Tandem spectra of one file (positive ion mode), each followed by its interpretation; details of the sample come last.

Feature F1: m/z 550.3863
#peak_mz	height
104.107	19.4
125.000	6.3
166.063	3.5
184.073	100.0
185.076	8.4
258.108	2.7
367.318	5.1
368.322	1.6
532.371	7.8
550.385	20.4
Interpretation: lysophosphatidylcholine; LPC 20:1; C28H56NO7P; [M+H]+. Elutes at 7.0 min.
Assigned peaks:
- 104.107 C5H14NO+
- 125.000 C2H6O4P+
- 367.318 C23H43O3+
- 532.371 C28H55NO6P+
- 550.385 C28H57NO7P+ precursor

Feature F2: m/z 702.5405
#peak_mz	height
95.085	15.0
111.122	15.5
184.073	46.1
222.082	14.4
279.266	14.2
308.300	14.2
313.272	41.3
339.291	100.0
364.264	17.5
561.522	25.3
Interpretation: The ion is C39H77NO7P+. Class: Glycerophospholipids. Confidence 0.97. Elutes at 7.3 min.
Assigned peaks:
- 95.085 C7H11+
- 279.266 C19H35O+
- 313.272 C19H37O3+
- 364.264 C25H34NO+
- 561.522 C37H69O3+

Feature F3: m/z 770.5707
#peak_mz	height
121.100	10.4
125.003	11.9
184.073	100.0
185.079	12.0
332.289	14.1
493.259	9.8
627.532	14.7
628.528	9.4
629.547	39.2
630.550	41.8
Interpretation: The ion is C43H81NO8P+. Class: Glycerophospholipids. Confidence 0.94. Elutes at 7.4 min.
Assigned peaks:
- 121.100 C9H13+
- 627.532 C41H71O4+
- 628.528 C40H70NO4+
- 629.547 C41H73O4+

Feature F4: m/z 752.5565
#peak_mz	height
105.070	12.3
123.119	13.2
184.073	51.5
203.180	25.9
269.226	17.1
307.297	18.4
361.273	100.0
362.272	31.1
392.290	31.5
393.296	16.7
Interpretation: The ion is C43H79NO7P+. Class: Glycerophospholipids. Confidence 0.99. Elutes at 7.5 min.
Assigned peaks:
- 105.070 C8H9+
- 203.180 C15H23+
- 269.226 C20H29+
- 307.297 C21H39O+
- 361.273 C23H37O3+
- 393.296 C24H41O4+

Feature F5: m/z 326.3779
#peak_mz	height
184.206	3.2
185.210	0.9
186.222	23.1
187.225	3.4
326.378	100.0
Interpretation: [M]+ of C22H48N: Didecyl-dimethylammonium, CCCCCCCCCC[N+](C)(C)CCCCCCCCCC, or an isomer much like it. Class: Organonitrogen compounds. Confidence 0.95. Elutes at 7.8 min.
Assigned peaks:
- 184.206 C12H26N+
- 186.222 C12H28N+
- 326.378 C22H48N+ precursor
Ranked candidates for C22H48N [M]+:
- Didecyl-dimethylammonium, CCCCCCCCCC[N+](C)(C)CCCCCCCCCC (48%)
- none of these (52%)

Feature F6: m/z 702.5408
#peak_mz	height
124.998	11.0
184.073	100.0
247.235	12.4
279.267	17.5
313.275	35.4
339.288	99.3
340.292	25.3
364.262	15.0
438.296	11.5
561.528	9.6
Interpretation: The ion is C39H77NO7P+. Class: Glycerophospholipids. Confidence 1.00. Elutes at 7.8 min.
Assigned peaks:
- 124.998 C2H6O4P+
- 279.267 C19H35O+
- 339.288 C21H39O3+
- 438.296 C21H45NO6P+

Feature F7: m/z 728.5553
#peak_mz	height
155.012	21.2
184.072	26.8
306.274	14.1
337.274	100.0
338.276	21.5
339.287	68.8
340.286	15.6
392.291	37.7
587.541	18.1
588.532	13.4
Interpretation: The ion is C41H79NO7P+. Class: Glycerophospholipids. Confidence 0.98. Elutes at 7.9 min.
Assigned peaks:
- 337.274 C21H37O3+
- 339.287 C21H39O3+
- 340.286 C20H38NO3+
- 587.541 C39H71O3+
- 588.532 C38H70NO3+

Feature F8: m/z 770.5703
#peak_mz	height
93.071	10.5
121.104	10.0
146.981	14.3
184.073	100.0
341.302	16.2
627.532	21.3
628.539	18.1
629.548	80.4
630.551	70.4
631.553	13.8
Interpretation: The ion is C43H81NO8P+. Class: Glycerophospholipids. Confidence 0.98. Elutes at 7.9 min.
Assigned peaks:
- 93.071 C7H9+
- 341.302 C21H41O3+
- 627.532 C41H71O4+
- 628.539 C37H75NO4P+
- 629.548 C41H73O4+

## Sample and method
Source: Homo sapiens
MS platform: maXis
Run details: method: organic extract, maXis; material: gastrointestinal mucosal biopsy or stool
Title: Human dataset
Accession: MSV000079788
